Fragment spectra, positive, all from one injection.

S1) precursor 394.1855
157.1015 125 C12H13+
173.0961 116 C12H13O+
183.1167 118 C14H15+
211.1115 120 C15H15O+ loss of C5H13NO6
225.1273 125 C16H17O+ loss of C4H11NO6
227.1076 129 C15H15O2+ loss of C5H13NO5
229.1220 134 C15H17O2+ loss of C5H11NO5
243.1378 149 C16H19O2+ loss of C4H9NO5
253.1209 133
257.1530 123
267.1381 163 C18H19O2+ loss of C2H9NO5
269.1536 176 C18H21O2+ loss of C2H7NO5
271.1329 233 C17H19O3+ loss of C3H9NO4
285.1485 256 C18H21O3+ loss of C2H7NO4
295.1326 210 C19H19O3+ loss of CH9NO4
299.1282 185 C18H19O4+ loss of C2H9NO3
313.1432 539 C19H21O4+ loss of CH7NO3
313.1795 164
317.1380 150 C18H21O5+ loss of C2H7NO2
330.1743 126
331.1539 610 C19H23O5+ loss of CH5NO2
341.1376 380
341.1750 314
359.1485 999 C20H23O6+ loss of H2O + NH3
359.1861 255
376.1827 157
377.1591 871 C20H25O7+ loss of NH3
377.1972 189
Annotation?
Likely formula C20H24O7 ([M+NH4]+, ion C20H28NO7+). Estimated probability 0.98. Elutes at 378 s.

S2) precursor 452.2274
109.0651 196 C7H9O+
119.0854 215 C9H11+
123.0806 240 C8H11O+
133.1013 280 C10H13+
135.0802 193
161.0963 195 C11H13O+
163.0756 195 C10H11O2+
187.1118 199 C13H15O+
267.1384 193
311.1642 219 C20H23O3+ loss of C3H11NO5
329.1396 204
335.1641 207 C22H23O3+ loss of CH11NO5
343.1537 220 C20H23O5+ loss of C3H11NO3
353.1375 268
353.1748 448 C22H25O4+ loss of CH9NO4
357.1693 217 C21H25O5+ loss of C2H9NO3
371.1476 386
371.1861 535 C22H27O5+ loss of CH7NO3
381.1702 196 C23H25O5+ loss of H9NO3
389.1552 551
389.2053 302 C18H31NO8+•
399.1410 312
399.1834 680
417.1517 814
417.1917 999 C23H29O7+ loss of H2O + NH3
434.1827 251
435.1539 599
435.2050 376
Identity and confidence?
Composition C23H34NO8+; not identified further. Estimated probability 0.99. Elutes at 383 s.

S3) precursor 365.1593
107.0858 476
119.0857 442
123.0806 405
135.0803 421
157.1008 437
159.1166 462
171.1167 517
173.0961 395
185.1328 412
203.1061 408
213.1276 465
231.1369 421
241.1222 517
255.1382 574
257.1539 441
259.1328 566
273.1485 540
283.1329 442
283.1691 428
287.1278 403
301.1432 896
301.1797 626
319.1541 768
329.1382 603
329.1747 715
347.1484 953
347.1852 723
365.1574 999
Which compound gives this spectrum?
No confident match or formula. Elutes at 386 s.

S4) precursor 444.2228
97.0653 60 C6H9O+
99.0445 132 C5H7O2+
125.0598 54 C7H9O2+
135.0806 61
139.0754 40 C8H11O2+
159.1167 41 C12H15+
175.1116 40 C12H15O+
179.1070 85 C11H15O2+
187.1118 61 C13H15O+
191.1065 51 C12H15O2+
205.1228 41 C13H17O2+
207.1013 92 C12H15O3+
225.1093 72
227.1432 54 C16H19O+
231.1012 58 C14H15O3+
231.1381 47 C15H19O2+
245.1171 125
249.1116 79 C14H17O4+ loss of C7H17NO5
257.1541 81
275.1642 48 C17H23O3+ loss of C4H11NO6
285.1485 164 C18H21O3+ loss of C3H13NO6
287.1637 40 C18H23O3+ loss of C3H11NO6
303.1588 190 C18H23O4+ loss of C3H11NO5
321.1695 207 C18H25O5+ loss of C3H9NO4
331.1541 110 C19H23O5+ loss of C2H11NO4
349.1646 999 C19H25O6+ loss of C2H9NO3
391.1776 98
409.1874 467 C21H29O8+ loss of H2O + NH3
Annotation?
Likely formula C21H30O9 ([M+NH4]+, ion C21H34NO9+). Estimated probability 0.97. Elutes at 380 s.

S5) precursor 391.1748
109.0651 135 C7H9O+
119.0859 155 C9H11+
123.0806 228 C8H11O+
135.0804 138
149.0234 934 C8H5O3+
149.0963 139 C10H13O+
151.0754 218 C9H11O2+
173.0962 184 C12H13O+
211.1118 133 C15H15O+ loss of C6H12O6
225.1277 135 C16H17O+ loss of C5H10O6
229.1221 151 C15H17O2+ loss of C6H10O5
239.1428 190 C17H19O+ loss of C4H8O6
241.1223 157 C16H17O2+ loss of C5H10O5
267.1382 172 C18H19O2+ loss of C3H8O5
281.1539 151 C19H21O2+ loss of C2H6O5
285.1484 256 C18H21O3+ loss of C3H6O4
299.1640 189 C19H23O3+ loss of C2H4O4
309.1487 214 C20H21O3+ loss of CH6O4
313.1432 175 C19H21O4+ loss of C2H6O3
327.1593 350 C20H23O4+ loss of CH2O2 + H2O
331.1544 179 C19H23O5+ loss of C2H4O2
345.1325 148
345.1704 305 C20H25O5+ loss of CH2O2
355.1533 268
355.1907 164
373.1643 591 C21H25O6+ loss of H2O
373.2029 175
391.1742 999 C21H27O7+ precursor
Which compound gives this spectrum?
Composition C21H27O7+; not identified further. Estimated probability 1.00. Elutes at 379 s.

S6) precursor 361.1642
119.0858 116 C9H11+
135.0806 108
157.1009 119 C12H13+
161.0963 119 C11H13O+
171.1166 133 C13H15+ loss of C7H10O6
183.1168 120 C14H15+ loss of C6H10O6
199.1117 120 C14H15O+ loss of C6H10O5
209.1326 134 C16H17+ loss of C4H8O6
213.1275 120 C15H17O+ loss of C5H8O5
227.1071 124 C15H15O2+ loss of C5H10O4
227.1431 178 C16H19O+ loss of C4H6O5
241.1218 127 C16H17O2+ loss of C4H8O4
251.1432 120 C18H19O+ loss of C2H6O5
255.1376 227 C17H19O2+ loss of C3H6O4
269.1535 236 C18H21O2+ loss of C2H4O4
273.1488 133 C17H21O3+ loss of C3H4O3
279.1021 116 C18H15O3+ loss of C2H10O3
279.1384 130 C19H19O2+ loss of CH6O4
283.1331 157 C18H19O3+ loss of C2H6O3
297.1124 117 C18H17O4+ loss of C2H8O2
297.1485 369 C19H21O3+ loss of CH2O2 + H2O
301.1436 161 C18H21O4+ loss of C2H4O2
315.1592 448 C19H23O4+ loss of CH2O2
325.1435 264 C20H21O4+ loss of 2 H2O
343.1169 178
343.1544 537 C20H23O5+ loss of H2O
343.1909 114
361.1645 999 C20H25O6+ precursor
Which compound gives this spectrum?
Composition C20H25O6+; not identified further. Estimated probability 1.00. Elutes at 377 s.

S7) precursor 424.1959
161.0961 125 C11H13O+
189.0907 109 C12H13O2+
229.1218 127 C15H17O2+ loss of C6H13NO6
241.1230 106 C16H17O2+ loss of C5H13NO6
255.1381 176 C17H19O2+ loss of C4H11NO6
257.1536 131 C17H21O2+ loss of C4H9NO6
269.1534 129 C18H21O2+ loss of C3H9NO6
281.1540 108 C19H21O2+ loss of C2H9NO6
283.1332 151 C18H19O3+ loss of C3H11NO5
283.1691 114 C19H23O2+ loss of C2H7NO6
297.1487 207 C19H21O3+ loss of C2H9NO5
301.1439 161 C18H21O4+ loss of C3H9NO4
315.1590 265 C19H23O4+ loss of C2H7NO4
325.1435 257 C20H21O4+ loss of CH9NO4
325.1802 162
329.1382 137 C19H21O5+ loss of C2H9NO3
343.1539 488 C20H23O5+ loss of CH7NO3
343.1914 200
347.1487 180 C19H23O6+ loss of C2H7NO2
353.1398 106 C21H21O5+ loss of H9NO3
353.1736 124
361.1650 477 C20H25O6+ loss of CH5NO2
371.1484 396 C21H23O6+ loss of 2 H2O + NH3
371.1866 289
389.1593 999 C21H25O7+ loss of H2O + NH3
389.1978 282
407.1685 636
424.1945 159 C21H30NO8+ precursor
Annotation?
Likely formula C21H26O8 ([M+NH4]+, ion C21H30NO8+). Estimated probability 0.91. Elutes at 379 s.

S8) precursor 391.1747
107.0857 148 C8H11+
119.0856 141 C9H11+
123.0807 136 C8H11O+
133.1012 127 C10H13+
149.0234 957 C8H5O3+
149.0960 139 C10H13O+
157.1013 141 C12H13+
187.1119 137 C13H15O+
199.1118 142 C14H15O+ loss of C7H12O6
211.1117 126 C15H15O+ loss of C6H12O6
215.1068 157 C14H15O2+ loss of C7H12O5
225.1276 140 C16H17O+ loss of C5H10O6
239.1431 169 C17H19O+ loss of C4H8O6
267.1381 161 C18H19O2+ loss of C3H8O5
271.1327 133 C17H19O3+ loss of C4H8O4
281.1537 160 C19H21O2+ loss of C2H6O5
285.1487 210 C18H21O3+ loss of C3H6O4
299.1638 169 C19H23O3+ loss of C2H4O4
309.1483 250 C20H21O3+ loss of CH6O4
313.1436 177 C19H21O4+ loss of C2H6O3
327.1595 435 C20H23O4+ loss of CH2O2 + H2O
331.1541 133 C19H23O5+ loss of C2H4O2
345.1697 304 C20H25O5+ loss of CH2O2
355.1536 298 C21H23O5+ loss of 2 H2O
355.1909 148
373.1642 577 C21H25O6+ loss of H2O
373.2020 212
391.1738 999 C21H27O7+ precursor
Best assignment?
Likely formula C21H26O7 ([M+H]+, ion C21H27O7+). Estimated probability 0.76. Elutes at 385 s.

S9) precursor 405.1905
95.0859 192 C7H11+
107.0860 192 C8H11+
119.0856 188 C9H11+
133.1012 232 C10H13+
135.0804 184
145.1012 190 C11H13+
157.1012 194 C12H13+
161.0958 193 C11H13O+
173.0960 174 C12H13O+
189.0909 215 C12H13O2+
215.1070 172 C14H15O2+ loss of C8H14O5
227.1064 174 C15H15O2+ loss of C7H14O5
253.1221 186 C17H17O2+ loss of C5H12O5
281.1537 218 C19H21O2+ loss of C3H8O5
285.1493 174 C18H21O3+ loss of C4H8O4
295.1698 180 C20H23O2+ loss of C2H6O5
299.1277 171 C18H19O4+ loss of C4H10O3
299.1642 217 C19H23O3+ loss of C3H6O4
323.1643 292 C21H23O3+ loss of CH6O4
327.1596 184 C20H23O4+ loss of C2H6O3
341.1380 227 C20H21O5+ loss of C2H8O2
341.1757 354 C21H25O4+ loss of CH2O2 + H2O
359.1449 197
359.1896 292
369.1699 348 C22H25O5+ loss of 2 H2O
387.1406 326
387.1809 686 C22H27O6+ loss of H2O
405.1910 999 C22H29O7+ precursor
What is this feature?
Likely formula C22H28O7 ([M+H]+, ion C22H29O7+). Estimated probability 0.84. Elutes at 380 s.

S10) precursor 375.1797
135.0806 157
145.1012 184 C11H13+
173.0963 157 C12H13O+
175.1116 145 C12H15O+
199.1113 182 C14H15O+ loss of C7H12O5
223.1124 143 C16H15O+ loss of C5H12O5
227.1066 162 C15H15O2+ loss of C6H12O4
241.1223 236 C16H17O2+ loss of C5H10O4
251.1439 160 C18H19O+ loss of C3H8O5
255.1379 149 C17H19O2+ loss of C4H8O4
267.1381 147 C18H19O2+ loss of C3H8O4
269.1177 228 C17H17O3+ loss of C4H10O3
269.1538 245 C18H21O2+ loss of C3H6O4
283.1334 202 C18H19O3+ loss of C3H8O3
283.1691 206 C19H23O2+ loss of C2H4O4
293.1539 149 C20H21O2+ loss of CH6O4
297.1491 188 C19H21O3+ loss of C2H6O3
311.1273 281 C19H19O4+ loss of C2H8O2
311.1642 420 C20H23O3+ loss of CH2O2 + H2O
315.1226 218 C18H19O5+ loss of C3H8O
315.1594 181 C19H23O4+ loss of C2H4O2
329.1384 270 C19H21O5+ loss of C2H6O
329.1753 297 C20H25O4+ loss of CH2O2
339.1222 223
339.1596 283 C21H23O4+ loss of 2 H2O
357.1323 447
357.1703 629 C21H25O5+ loss of H2O
375.1806 999 C21H27O6+ precursor
Annotation?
Composition C21H27O6+; not identified further. Estimated probability 1.00. Elutes at 381 s.

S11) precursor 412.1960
83.0497 496 C5H7O+
187.1110 122
203.1067 130 C13H15O2+
215.1071 136 C14H15O2+ loss of C6H15NO6
229.1222 138 C15H17O2+ loss of C5H13NO6
233.1163 120
243.1382 202 C16H19O2+ loss of C4H11NO6
257.1533 130 C17H21O2+ loss of C3H9NO6
271.1332 212 C17H19O3+ loss of C3H11NO5
285.1490 226 C18H21O3+ loss of C2H9NO5
287.1642 135 C18H23O3+ loss of C2H7NO5
289.1439 187 C17H21O4+ loss of C3H9NO4
303.1590 198 C18H23O4+ loss of C2H7NO4
313.1435 333 C19H21O4+ loss of CH9NO4
313.1797 150
317.1386 182 C18H21O5+ loss of C2H9NO3
331.1541 554 C19H23O5+ loss of CH7NO3
331.1910 140
335.1499 147 C18H23O6+ loss of C2H7NO2
341.1383 202 C20H21O5+ loss of H9NO3
349.1273 121
349.1649 514 C19H25O6+ loss of CH5NO2
359.1488 580 C20H23O6+ loss of 2 H2O + NH3
359.1861 205
377.1212 126
377.1598 999 C20H25O7+ loss of H2O + NH3
377.1961 145
395.1714 535 C20H27O8+ loss of NH3
What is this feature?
Likely formula C20H26O8 ([M+NH4]+, ion C20H30NO8+). Estimated probability 0.96. Elutes at 378 s.

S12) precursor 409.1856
99.0445 463 C5H7O2+
107.0860 250 C8H11+
123.0806 534 C8H11O+
135.0803 293
137.0960 268 C9H13O+
149.0963 253 C10H13O+
151.0754 966 C9H11O2+
173.0960 245 C12H13O+
179.1065 323 C11H15O2+
187.1119 334 C13H15O+
203.1069 275 C13H15O2+
207.1013 313 C12H15O3+
225.1302 261
229.1221 259 C15H17O2+ loss of C6H12O6
245.1165 418
257.1531 329 C17H21O2+ loss of C4H8O6
271.1334 244 C17H19O3+ loss of C4H10O5
285.1484 660 C18H21O3+ loss of C3H8O5
303.1579 425
321.1696 326 C18H25O5+ loss of C3H4O3
327.1594 267 C20H23O4+ loss of CH6O4
331.1542 334 C19H23O5+ loss of C2H6O3
345.1700 359 C20H25O5+ loss of CH2O2 + H2O
349.1643 999 C19H25O6+ loss of C2H4O2
373.1649 261 C21H25O6+ loss of 2 H2O
374.1664 313
391.1772 364
392.1767 244
What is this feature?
Likely formula C21H28O8 ([M+H]+, ion C21H29O8+). Estimated probability 0.96. Elutes at 379 s.

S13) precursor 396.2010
159.1168 121 C12H15+
173.0966 113 C12H13O+
175.0754 116 C11H11O2+
199.1120 115 C14H15O+ loss of C6H15NO6
213.1272 119 C15H17O+ loss of C5H13NO6
227.1428 143 C16H19O+ loss of C4H11NO6
241.1225 110
245.1159 107
255.1382 210 C17H19O2+ loss of C3H11NO5
269.1539 269 C18H21O2+ loss of C2H9NO5
271.1343 157 C17H19O3+ loss of C3H11NO4
271.1670 123
273.1129 106
273.1487 337 C17H21O3+ loss of C3H9NO4
287.1643 247 C18H23O3+ loss of C2H7NO4
297.1486 299 C19H21O3+ loss of CH9NO4
301.1434 202 C18H21O4+ loss of C2H9NO3
315.1221 166
315.1592 586 C19H23O4+ loss of CH7NO3
319.1544 180 C18H23O5+ loss of C2H7NO2
325.1438 155 C20H21O4+ loss of H9NO3
333.1328 270 C18H21O6+ loss of C2H9NO
333.1700 463 C19H25O5+ loss of CH5NO2
343.1541 488 C20H23O5+ loss of 2 H2O + NH3
361.1269 268
361.1647 999 C20H25O6+ loss of H2O + NH3
379.1371 304
379.1760 601 C20H27O7+ loss of NH3
What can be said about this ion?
Likely formula C20H26O7 ([M+NH4]+, ion C20H30NO7+). Estimated probability 0.96. Elutes at 378 s.

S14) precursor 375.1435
135.0806 120
161.0957 111 C11H13O+
173.0962 128 C12H13O+
199.1118 118 C14H15O+ loss of C6H8O6
213.1277 116 C15H17O+ loss of C5H6O6
227.1064 113 C15H15O2+ loss of C5H8O5
241.1223 144 C16H17O2+ loss of C4H6O5
251.1435 110 C18H19O+ loss of C2H4O6
255.1374 118 C17H19O2+ loss of C3H4O5
269.1177 185 C17H17O3+ loss of C3H6O4
269.1535 147 C18H21O2+ loss of C2H2O5
283.1334 144 C18H19O3+ loss of C2H4O4
283.1693 143
287.1281 156 C17H19O4+ loss of C3H4O3
293.1541 130
297.1125 124 C18H17O4+ loss of C2H6O3
297.1489 143 C19H21O3+ loss of CH2O4
311.1281 182 C19H19O4+ loss of CH2O2 + H2O
311.1644 287
315.1230 440 C18H19O5+ loss of C2H4O2
315.1595 121
329.1385 212 C19H21O5+ loss of CH2O2
329.1754 258
339.1221 139 C20H19O5+ loss of 2 H2O
339.1598 204
357.1329 545 C20H21O6+ loss of H2O
357.1708 388
375.1423 999 C20H23O7+ precursor
Which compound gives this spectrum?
Composition C20H23O7+; not identified further. Possibly formed in the source. Estimated probability 0.97. Elutes at 384 s.

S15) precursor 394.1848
201.1279 122 C14H17O+ loss of C6H11NO6
225.1267 135
227.1062 133 C15H15O2+ loss of C5H13NO5
229.1231 121 C15H17O2+ loss of C5H11NO5
239.1425 131 C17H19O+ loss of C3H9NO6
243.1382 123 C16H19O2+ loss of C4H9NO5
253.1223 161 C17H17O2+ loss of C3H11NO5
267.1382 167 C18H19O2+ loss of C2H9NO5
269.1537 166 C18H21O2+ loss of C2H7NO5
271.1333 158 C17H19O3+ loss of C3H9NO4
285.1489 291 C18H21O3+ loss of C2H7NO4
295.1333 169 C19H19O3+ loss of CH9NO4
297.1490 131 C19H21O3+ loss of CH7NO4
299.1278 155 C18H19O4+ loss of C2H9NO3
313.1435 412 C19H21O4+ loss of CH7NO3
313.1802 202
315.1595 130 C19H23O4+ loss of CH5NO3
317.1381 166 C18H21O5+ loss of C2H7NO2
330.1737 122
331.1542 537 C19H23O5+ loss of CH5NO2
331.1910 130
341.1385 318 C20H21O5+ loss of 2 H2O + NH3
341.1755 154
359.1485 999 C20H23O6+ loss of H2O + NH3
359.1866 322
376.1822 191
377.1591 920 C20H25O7+ loss of NH3
377.1978 184
Which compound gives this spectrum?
Likely formula C20H24O7 ([M+NH4]+, ion C20H28NO7+). Estimated probability 0.97. Elutes at 385 s.

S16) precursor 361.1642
119.0858 118 C9H11+
171.1170 119 C13H15+ loss of C7H10O6
185.0961 119 C13H13O+ loss of C7H12O5
199.1120 129 C14H15O+ loss of C6H10O5
211.1123 123 C15H15O+ loss of C5H10O5
213.1274 133 C15H17O+ loss of C5H8O5
227.1072 145 C15H15O2+ loss of C5H10O4
227.1425 160 C16H19O+ loss of C4H6O5
229.1229 120 C15H17O2+ loss of C5H8O4
237.1280 132 C17H17O+ loss of C3H8O5
241.1225 155 C16H17O2+ loss of C4H8O4
251.1438 128 C18H19O+ loss of C2H6O5
255.1011 130 C16H15O3+ loss of C4H10O3
255.1378 305 C17H19O2+ loss of C3H6O4
269.1535 270 C18H21O2+ loss of C2H4O4
273.1486 139 C17H21O3+ loss of C3H4O3
279.1377 149 C19H19O2+ loss of CH6O4
283.1328 172 C18H19O3+ loss of C2H6O3
297.1121 140 C18H17O4+ loss of C2H8O2
297.1486 410 C19H21O3+ loss of CH2O2 + H2O
301.1433 188 C18H21O4+ loss of C2H4O2
315.1223 119 C18H19O5+ loss of C2H6O
315.1590 454 C19H23O4+ loss of CH2O2
325.1436 223 C20H21O4+ loss of 2 H2O
343.1167 168
343.1539 573 C20H23O5+ loss of H2O
343.1909 126
361.1643 999 C20H25O6+ precursor
Best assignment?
Composition C20H25O6+; not identified further. Estimated probability 1.00. Elutes at 383 s.

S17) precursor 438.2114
119.0857 167 C9H11+
149.0955 159 C10H13O+
161.0962 165 C11H13O+
173.0960 170 C12H13O+
187.1120 174 C13H15O+
189.0914 174 C12H13O2+
269.1517 171
293.1535 166 C20H21O2+ loss of C2H11NO6
297.1480 219 C19H21O3+ loss of C3H11NO5
311.1636 302
329.1375 171
329.1751 228 C20H25O4+ loss of C2H7NO4
339.1587 378 C21H23O4+ loss of CH9NO4
339.1960 162
343.1542 189 C20H23O5+ loss of C2H9NO3
357.1320 250
357.1696 575 C21H25O5+ loss of CH7NO3
367.1517 257
367.1920 241
375.1426 346
375.1802 422 C21H27O6+ loss of CH5NO2
385.1633 500
385.2018 563
403.1343 265
403.1744 999 C22H27O7+ loss of H2O + NH3
403.2139 373
421.1443 275
421.1917 540
What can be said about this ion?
Likely formula C22H28O8 ([M+NH4]+, ion C22H32NO8+). Estimated probability 0.92. Elutes at 376 s.

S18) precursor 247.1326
93.0703 76 C7H9+ loss of C8H10O3
95.0495 77 C6H7O+ loss of C9H12O2
95.0859 107 C7H11+ loss of C8H8O3
107.0858 270 C8H11+ loss of C7H8O3
109.0649 86 C7H9O+ loss of C8H10O2
119.0856 88 C9H11+ loss of C6H8O3
123.0442 484 C7H7O2+ loss of C8H12O
131.0857 89 C10H11+ loss of C5H8O3
135.0442 83 C8H7O2+ loss of C7H12O
137.0597 88 C8H9O2+ loss of C7H10O
139.0389 201 C7H7O3+ loss of C8H12
145.1012 116 C11H13+ loss of C4H6O3
159.0804 119 C11H11O+ loss of C4H8O2
159.1167 122 C12H15+ loss of C3H4O3
161.0596 71 C10H9O2+ loss of C5H10O
165.0546 79 C9H9O3+ loss of C6H10
173.0961 104 C12H13O+ loss of C3H6O2
173.1325 212 C13H17+ loss of C2H2O3
177.0546 126 C10H9O3+ loss of C5H10
183.1168 137 C14H15+ loss of CH2O2 + H2O
187.0752 92 C12H11O2+ loss of C3H8O
187.1115 135 C13H15O+ loss of C2H4O2
201.0905 104 C13H13O2+ loss of C2H6O
201.1272 543 C14H17O+ loss of CH2O2
211.1118 143 C15H15O+ loss of 2 H2O
219.1373 87
229.1221 567 C15H17O2+ loss of H2O
247.1318 999 C15H19O3+ precursor
Annotation?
Composition C15H19O3+; not identified further. Estimated probability 1.00. Elutes at 386 s.

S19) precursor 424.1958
107.0860 138 C8H11+
157.1011 150 C12H13+
241.1234 148 C16H17O2+ loss of C5H13NO6
255.1385 190 C17H19O2+ loss of C4H11NO6
269.1537 149 C18H21O2+ loss of C3H9NO6
297.1485 248 C19H21O3+ loss of C2H9NO5
297.1852 145 C20H25O2+ loss of CH5NO6
299.1642 150 C19H23O3+ loss of C2H7NO5
301.1438 189 C18H21O4+ loss of C3H9NO4
315.1591 243 C19H23O4+ loss of C2H7NO4
325.1436 261 C20H21O4+ loss of CH9NO4
325.1804 233
329.1381 195 C19H21O5+ loss of C2H9NO3
329.1744 141 C20H25O4+ loss of CH5NO4
343.1540 568 C20H23O5+ loss of CH7NO3
343.1912 286
345.1695 138 C20H25O5+ loss of CH5NO3
347.1495 166 C19H23O6+ loss of C2H7NO2
353.1397 149 C21H21O5+ loss of H9NO3
353.1747 158
361.1646 599 C20H25O6+ loss of CH5NO2
361.2019 144
371.1484 573 C21H23O6+ loss of 2 H2O + NH3
371.1868 357
389.1594 999 C21H25O7+ loss of H2O + NH3
389.1978 407
407.1691 768
407.2096 148
What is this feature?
Likely formula C21H26O8 ([M+NH4]+, ion C21H30NO8+). Estimated probability 0.90. Elutes at 385 s.

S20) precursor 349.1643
107.0857 204 C8H11+
119.0856 236 C9H11+
135.0804 208
145.1012 215 C11H13+
157.1012 209 C12H13+ loss of C7H12O6
171.1169 200 C13H15+ loss of C6H10O6
173.0962 214 C12H13O+ loss of C7H12O5
187.1116 205 C13H15O+ loss of C6H10O5
199.1113 202 C14H15O+ loss of C5H10O5
201.1271 303 C14H17O+ loss of C5H8O5
215.1425 215 C15H19O+ loss of C4H6O5
219.1377 225 C14H19O2+ loss of C5H6O4
225.1278 220 C16H17O+ loss of C3H8O5
229.1227 227 C15H17O2+ loss of C4H8O4
239.1430 203 C17H19O+ loss of C2H6O5
243.1377 402 C16H19O2+ loss of C3H6O4
257.1536 293 C17H21O2+ loss of C2H4O4
267.1383 270 C18H19O2+ loss of CH6O4
271.1330 227 C17H19O3+ loss of C2H6O3
285.1487 558 C18H21O3+ loss of CH2O2 + H2O
285.1845 219
289.1437 293 C17H21O4+ loss of C2H4O2
303.1593 446 C18H23O4+ loss of CH2O2
313.1435 400 C19H21O4+ loss of 2 H2O
313.1800 222
331.1540 754 C19H23O5+ loss of H2O
331.1912 270
349.1643 999 C19H25O6+ precursor
Which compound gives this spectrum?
Composition C19H25O6+; not identified further. Estimated probability 1.00. Elutes at 380 s.

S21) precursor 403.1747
107.0859 113 C8H11+
109.0651 91 C7H9O+
119.0856 97 C9H11+
123.0806 82 C8H11O+
135.0803 96
147.0801 82 C10H11O+
173.0960 80 C12H13O+
175.1116 86 C12H15O+
203.1067 86 C13H15O2+
215.1063 89 C14H15O2+ loss of C8H12O5
225.1277 89 C16H17O+ loss of C6H10O6
237.1274 82 C17H17O+ loss of C5H10O6
241.1220 81 C16H17O2+ loss of C6H10O5
251.1429 106 C18H19O+ loss of C4H8O6
269.1539 94 C18H21O2+ loss of C4H6O5
279.1383 81 C19H19O2+ loss of C3H8O5
297.1490 132 C19H21O3+ loss of C3H6O4
311.1644 134 C20H23O3+ loss of C2H4O4
321.1490 113 C21H21O3+ loss of CH6O4
325.1438 94 C20H21O4+ loss of C2H6O3
339.1595 221 C21H23O4+ loss of CH2O2 + H2O
339.1960 90
357.1700 199 C21H25O5+ loss of CH2O2
367.1531 155
367.1902 88
385.1644 404 C22H25O6+ loss of H2O
385.2027 123
403.1743 999 C22H27O7+ precursor
Best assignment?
Composition C22H27O7+; not identified further. Estimated probability 0.99. Elutes at 382 s.

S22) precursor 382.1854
107.0857 113 C8H11+
171.1166 112 C13H15+
197.1328 140 C15H17+ loss of C4H11NO7
199.1118 141 C14H15O+ loss of C5H13NO6
213.1272 160 C15H17O+ loss of C4H11NO6
231.1379 148 C15H19O2+ loss of C4H9NO5
241.1223 182 C16H17O2+ loss of C3H11NO5
243.1373 127
255.1376 214 C17H19O2+ loss of C2H9NO5
257.1533 172 C17H21O2+ loss of C2H7NO5
259.1331 219 C16H19O3+ loss of C3H9NO4
269.1176 122 C17H17O3+ loss of C2H11NO4
273.1486 207 C17H21O3+ loss of C2H7NO4
283.1331 274 C18H19O3+ loss of CH9NO4
283.1691 145
285.1485 116 C18H21O3+ loss of CH7NO4
287.1281 229 C17H19O4+ loss of C2H9NO3
301.1433 525 C18H21O4+ loss of CH7NO3
301.1796 226
305.1383 141 C17H21O5+ loss of C2H7NO2
311.1278 182 C19H19O4+ loss of H9NO3
319.1540 485 C18H23O5+ loss of CH5NO2
329.1382 693 C19H21O5+ loss of 2 H2O + NH3
329.1747 266
347.1488 999 C19H23O6+ loss of H2O + NH3
347.1860 312
365.1593 628 C19H25O7+ loss of NH3
365.1967 113
Best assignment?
Likely formula C19H24O7 ([M+NH4]+, ion C19H28NO7+). Estimated probability 0.97. Elutes at 382 s.

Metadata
Source given for the study: environmental samples
MS platform: Q Exactive
Preparation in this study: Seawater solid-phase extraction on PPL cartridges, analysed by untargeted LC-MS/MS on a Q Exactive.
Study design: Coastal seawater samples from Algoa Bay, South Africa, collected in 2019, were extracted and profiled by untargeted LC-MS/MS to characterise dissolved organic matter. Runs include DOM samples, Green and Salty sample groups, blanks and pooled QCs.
Extract: PPL solid-phase extraction
Material: coastal sea water DOM
Study: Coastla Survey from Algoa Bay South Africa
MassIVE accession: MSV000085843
